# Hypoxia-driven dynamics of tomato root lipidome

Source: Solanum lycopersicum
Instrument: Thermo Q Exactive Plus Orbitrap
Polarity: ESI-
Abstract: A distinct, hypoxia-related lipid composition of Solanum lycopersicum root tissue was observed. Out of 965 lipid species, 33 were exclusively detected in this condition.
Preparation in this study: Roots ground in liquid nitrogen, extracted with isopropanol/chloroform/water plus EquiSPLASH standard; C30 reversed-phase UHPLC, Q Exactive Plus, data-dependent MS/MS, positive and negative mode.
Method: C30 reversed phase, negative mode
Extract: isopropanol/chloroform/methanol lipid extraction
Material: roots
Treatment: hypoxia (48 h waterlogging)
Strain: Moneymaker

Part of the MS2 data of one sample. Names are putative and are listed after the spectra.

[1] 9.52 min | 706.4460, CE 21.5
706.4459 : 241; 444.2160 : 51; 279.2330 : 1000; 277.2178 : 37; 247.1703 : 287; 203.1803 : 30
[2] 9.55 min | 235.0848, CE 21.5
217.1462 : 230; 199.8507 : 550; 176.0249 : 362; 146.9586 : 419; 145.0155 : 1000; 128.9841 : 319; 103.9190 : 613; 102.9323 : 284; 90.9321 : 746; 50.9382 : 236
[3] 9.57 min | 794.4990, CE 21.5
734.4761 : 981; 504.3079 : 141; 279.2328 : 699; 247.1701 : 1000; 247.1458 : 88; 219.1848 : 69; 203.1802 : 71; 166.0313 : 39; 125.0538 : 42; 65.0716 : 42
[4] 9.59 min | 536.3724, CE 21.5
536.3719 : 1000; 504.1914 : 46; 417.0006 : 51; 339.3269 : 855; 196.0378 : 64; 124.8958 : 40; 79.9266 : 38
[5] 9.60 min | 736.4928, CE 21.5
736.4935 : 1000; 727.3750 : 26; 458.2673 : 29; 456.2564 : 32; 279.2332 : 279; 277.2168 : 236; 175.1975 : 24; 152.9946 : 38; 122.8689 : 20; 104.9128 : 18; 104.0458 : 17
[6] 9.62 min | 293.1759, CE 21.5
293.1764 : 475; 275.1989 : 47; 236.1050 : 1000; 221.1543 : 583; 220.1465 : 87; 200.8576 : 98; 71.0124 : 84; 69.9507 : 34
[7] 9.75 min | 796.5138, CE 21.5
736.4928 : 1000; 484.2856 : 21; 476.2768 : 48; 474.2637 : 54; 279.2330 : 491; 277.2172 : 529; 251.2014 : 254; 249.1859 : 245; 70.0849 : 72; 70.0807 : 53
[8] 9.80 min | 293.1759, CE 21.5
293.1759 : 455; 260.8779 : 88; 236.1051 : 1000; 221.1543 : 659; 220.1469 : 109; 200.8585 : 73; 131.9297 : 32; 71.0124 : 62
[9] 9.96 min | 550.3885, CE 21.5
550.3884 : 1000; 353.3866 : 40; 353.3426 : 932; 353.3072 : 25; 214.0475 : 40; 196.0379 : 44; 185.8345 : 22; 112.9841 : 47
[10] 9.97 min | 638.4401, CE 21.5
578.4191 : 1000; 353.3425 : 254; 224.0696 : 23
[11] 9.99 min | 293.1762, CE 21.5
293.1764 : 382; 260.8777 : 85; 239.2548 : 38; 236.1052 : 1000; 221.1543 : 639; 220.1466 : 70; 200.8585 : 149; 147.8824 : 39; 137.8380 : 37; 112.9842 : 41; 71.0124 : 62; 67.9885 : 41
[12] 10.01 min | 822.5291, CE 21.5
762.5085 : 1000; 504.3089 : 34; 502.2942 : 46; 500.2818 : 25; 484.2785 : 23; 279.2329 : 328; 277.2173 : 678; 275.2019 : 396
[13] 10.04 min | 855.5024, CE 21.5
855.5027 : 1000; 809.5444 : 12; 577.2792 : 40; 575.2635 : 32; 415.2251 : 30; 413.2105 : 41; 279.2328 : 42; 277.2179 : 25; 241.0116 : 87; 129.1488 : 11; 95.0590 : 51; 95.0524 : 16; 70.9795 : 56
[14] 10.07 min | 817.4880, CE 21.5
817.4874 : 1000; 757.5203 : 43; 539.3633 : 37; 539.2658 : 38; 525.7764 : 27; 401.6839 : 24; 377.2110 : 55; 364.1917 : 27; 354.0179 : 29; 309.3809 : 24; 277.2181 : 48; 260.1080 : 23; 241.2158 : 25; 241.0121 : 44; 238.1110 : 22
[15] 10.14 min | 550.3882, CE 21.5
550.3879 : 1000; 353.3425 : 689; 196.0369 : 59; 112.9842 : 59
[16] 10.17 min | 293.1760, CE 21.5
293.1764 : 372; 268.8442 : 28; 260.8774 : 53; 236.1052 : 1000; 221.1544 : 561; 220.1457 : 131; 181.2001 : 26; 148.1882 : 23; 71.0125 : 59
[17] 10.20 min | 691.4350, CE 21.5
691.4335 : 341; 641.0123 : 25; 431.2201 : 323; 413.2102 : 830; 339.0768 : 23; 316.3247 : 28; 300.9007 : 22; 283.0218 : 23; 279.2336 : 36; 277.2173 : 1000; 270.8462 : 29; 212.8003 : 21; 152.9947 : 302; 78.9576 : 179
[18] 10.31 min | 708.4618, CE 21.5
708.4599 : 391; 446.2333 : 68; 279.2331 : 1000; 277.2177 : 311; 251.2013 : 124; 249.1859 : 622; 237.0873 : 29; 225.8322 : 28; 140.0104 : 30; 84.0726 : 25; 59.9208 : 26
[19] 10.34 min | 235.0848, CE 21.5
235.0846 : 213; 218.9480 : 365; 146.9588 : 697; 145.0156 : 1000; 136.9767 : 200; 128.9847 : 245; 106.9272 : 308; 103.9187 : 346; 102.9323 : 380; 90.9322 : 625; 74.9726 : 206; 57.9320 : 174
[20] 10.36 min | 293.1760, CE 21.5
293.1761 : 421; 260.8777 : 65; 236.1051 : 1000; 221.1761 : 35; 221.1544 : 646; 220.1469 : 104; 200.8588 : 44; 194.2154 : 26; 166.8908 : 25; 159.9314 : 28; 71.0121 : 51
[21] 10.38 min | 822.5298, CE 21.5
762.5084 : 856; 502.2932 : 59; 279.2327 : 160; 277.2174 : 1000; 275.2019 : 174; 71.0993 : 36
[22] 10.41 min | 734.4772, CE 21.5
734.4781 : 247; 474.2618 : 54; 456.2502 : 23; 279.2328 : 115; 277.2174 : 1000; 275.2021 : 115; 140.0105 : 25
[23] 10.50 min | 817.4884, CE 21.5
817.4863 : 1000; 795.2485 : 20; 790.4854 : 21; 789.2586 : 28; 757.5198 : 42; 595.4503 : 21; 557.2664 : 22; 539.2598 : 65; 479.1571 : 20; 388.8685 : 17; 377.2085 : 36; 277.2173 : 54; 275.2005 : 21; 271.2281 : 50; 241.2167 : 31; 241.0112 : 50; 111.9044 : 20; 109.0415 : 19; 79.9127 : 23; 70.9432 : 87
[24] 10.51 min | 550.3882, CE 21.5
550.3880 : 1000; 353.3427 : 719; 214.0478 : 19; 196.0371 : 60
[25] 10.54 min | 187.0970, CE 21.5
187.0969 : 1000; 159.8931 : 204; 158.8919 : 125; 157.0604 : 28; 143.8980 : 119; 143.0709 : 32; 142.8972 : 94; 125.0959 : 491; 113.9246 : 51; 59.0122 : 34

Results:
1 (706.4460): Lipid: PE 16:4_18:2 (C39H66NO8P, [M-H]-).
Fragment ions: m/z 706.4459 precursor | m/z 444.2160 C21H35NO7P- | m/z 279.2330 C18H31O2- | m/z 247.1703 C16H23O2-
2 (235.0848): Unassigned.
3 (794.4990): Lipid: PC 16:4_18:2 (C42H72NO8P, [M+HCOO]-).
Fragment ions: m/z 734.4761 C41H69NO8P- | m/z 279.2328 C18H31O2- | m/z 247.1701 C16H23O2- | m/z 203.1802 C15H23-
4 (536.3724): lysophosphatidylethanolamine; LPE 22:0; C27H56NO7P; [M-H]-.
Fragment ions: m/z 536.3719 precursor | m/z 339.3269 C22H43O2- | m/z 196.0378 C5H11NO5P-
5 (736.4928): Likely formula C41H72NO8P ([M-H]-, ion C41H71NO8P-).
Fragment ions: m/z 736.4935 precursor | m/z 458.2673 C23H41NO6P- | m/z 279.2332 C18H31O2- | m/z 277.2168 C18H29O2-
6 (293.1759): The ion is C17H25O4-.
Fragment ions: m/z 293.1764 precursor | m/z 236.1050 C13H16O4-• | m/z 221.1543 C14H21O2-
7 (796.5138): [M+HCOO]- of PC 34:5, C42H74NO8P (rule-based lipid annotation).
Fragment ions: m/z 736.4928 C41H71NO8P- | m/z 476.2768 C23H43NO7P- | m/z 474.2637 C23H41NO7P- | m/z 279.2330 C18H31O2- | m/z 277.2172 C18H29O2- | m/z 251.2014 C16H27O2- | m/z 249.1859 C16H25O2-
8 (293.1759): The ion is C17H25O4-.
Fragment ions: m/z 293.1759 precursor | m/z 236.1051 C13H16O4-• | m/z 221.1543 C14H21O2- | m/z 220.1469 C14H20O2-•
9 (550.3885): lysophosphatidylethanolamine; LPE 23:0; C28H58NO7P; [M-H]-. The spectrum gives chain length, not branching or attachment site.
Fragment ions: m/z 550.3884 precursor | m/z 353.3426 C23H45O2- | m/z 196.0379 C5H11NO5P-
10 (638.4401): Lipid: LPC 23:0 (C31H64NO7P, [M+HCOO]-).
Fragment ions: m/z 578.4191 C30H61NO7P- | m/z 353.3425 C23H45O2-
11 (293.1762): Likely formula C17H26O4 ([M-H]-, ion C17H25O4-).
Chance of each structure for C17H26O4 [M-H]-: CC(C)(C)C1=CC(O)(CCC(=O)O)C=C(C(C)(C)C)C1=O, p=0.37 | CCOC(=O)C1=CC(O)(C(C)(C)C)C(=O)C(C(C)(C)C)=C1, p=0.04 | (3,5-ditert-butyl-4-hydroxyphenyl) 3-hydroxypropanoate, CC(C)(C)c1cc(OC(=O)CCO)cc(C(C)(C)C)c1O, p=0.04 | none of these, p=0.55
Fragment ions: m/z 293.1764 precursor | m/z 236.1052 C13H16O4-• | m/z 221.1543 C14H21O2-
12 (822.5291): Fragments are those of a phosphatidylcholine. Mass fits PC 36:6, C44H76NO8P, as [M+HCOO]-.
Fragment ions: m/z 762.5085 C43H73NO8P- | m/z 502.2942 C25H45NO7P- | m/z 279.2329 C18H31O2- | m/z 277.2173 C18H29O2- | m/z 275.2019 C18H27O2-
13 (855.5024): Level 3: PI 18:2_18:3 | C45H77O13P | [M-H]-. Chain lengths come from the fragments; sn-positions and double-bond positions are open.
Fragment ions: m/z 855.5027 precursor | m/z 577.2792 C27H46O11P- | m/z 575.2635 C27H44O11P- | m/z 415.2251 C21H36O6P- | m/z 413.2105 C21H34O6P- | m/z 279.2328 C18H31O2- | m/z 277.2179 C18H29O2- | m/z 241.0116 C6H10O8P-
14 (817.4880): Lipid: PI 15:0_18:3 (C42H75O13P, [M-H]-).
Fragment ions: m/z 817.4874 precursor | m/z 277.2181 C18H29O2- | m/z 241.0121 C6H10O8P-
15 (550.3882): lysophosphatidylethanolamine; LPE 23:0; C28H58NO7P; [M-H]-.
Fragment ions: m/z 550.3879 precursor | m/z 353.3425 C23H45O2-
16 (293.1760): Likely formula C17H26O4 ([M-H]-, ion C17H25O4-).
Chance of each structure for C17H26O4 [M-H]-: CC(C)(C)C1=CC(O)(CCC(=O)O)C=C(C(C)(C)C)C1=O, p=0.37 | CCOC(=O)C1=CC(O)(C(C)(C)C)C(=O)C(C(C)(C)C)=C1, p=0.04 | (3,5-ditert-butyl-4-hydroxyphenyl) 3-hydroxypropanoate, CC(C)(C)c1cc(OC(=O)CCO)cc(C(C)(C)C)c1O, p=0.04 | none of these, p=0.55
Fragment ions: m/z 293.1764 precursor | m/z 236.1052 C13H16O4-• | m/z 221.1544 C14H21O2-
17 (691.4350): Head-group and chain ions give phosphatidic acid: PA 18:3_18:3, C39H65O8P, [M-H]-.
Fragment ions: m/z 691.4335 precursor | m/z 431.2201 C21H36O7P- | m/z 413.2102 C21H34O6P- | m/z 277.2173 C18H29O2-
18 (708.4618): Level 3: PE 16:3_18:2 | C39H68NO8P | [M-H]-.
Fragment ions: m/z 708.4599 precursor | m/z 279.2331 C18H31O2- | m/z 277.2177 C18H29O2- | m/z 251.2013 C16H27O2- | m/z 249.1859 C16H25O2-
19 (235.0848): Unassigned.
20 (293.1760): The ion is C17H25O4-.
Fragment ions: m/z 293.1761 precursor | m/z 236.1051 C13H16O4-• | m/z 221.1544 C14H21O2- | m/z 220.1469 C14H20O2-•
21 (822.5298): [M+HCOO]- of PC 18:3_18:3, C44H76NO8P (rule-based lipid annotation).
Fragment ions: m/z 762.5084 C43H73NO8P- | m/z 502.2932 C25H45NO7P- | m/z 279.2327 C18H31O2- | m/z 277.2174 C18H29O2- | m/z 275.2019 C18H27O2-
22 (734.4772): Head-group and chain ions give phosphatidylethanolamine: PE 18:3_18:3, C41H70NO8P, [M-H]-. Double-bond positions are not determined.
Fragment ions: m/z 734.4781 precursor | m/z 474.2618 C23H41NO7P- | m/z 279.2328 C18H31O2- | m/z 277.2174 C18H29O2- | m/z 275.2021 C18H27O2-
23 (817.4884): Level 3: PI 15:0_18:3 | C42H75O13P | [M-H]-.
Fragment ions: m/z 817.4863 precursor | m/z 595.4503 C35H64O5P- | m/z 277.2173 C18H29O2- | m/z 271.2281 C16H31O3- | m/z 241.2167 C15H29O2- | m/z 241.0112 C6H10O8P-
24 (550.3882): Level 3: LPE 23:0 | C28H58NO7P | [M-H]-.
Fragment ions: m/z 550.3880 precursor | m/z 353.3427 C23H45O2- | m/z 196.0371 C5H11NO5P-
25 (187.0970): Not annotated.
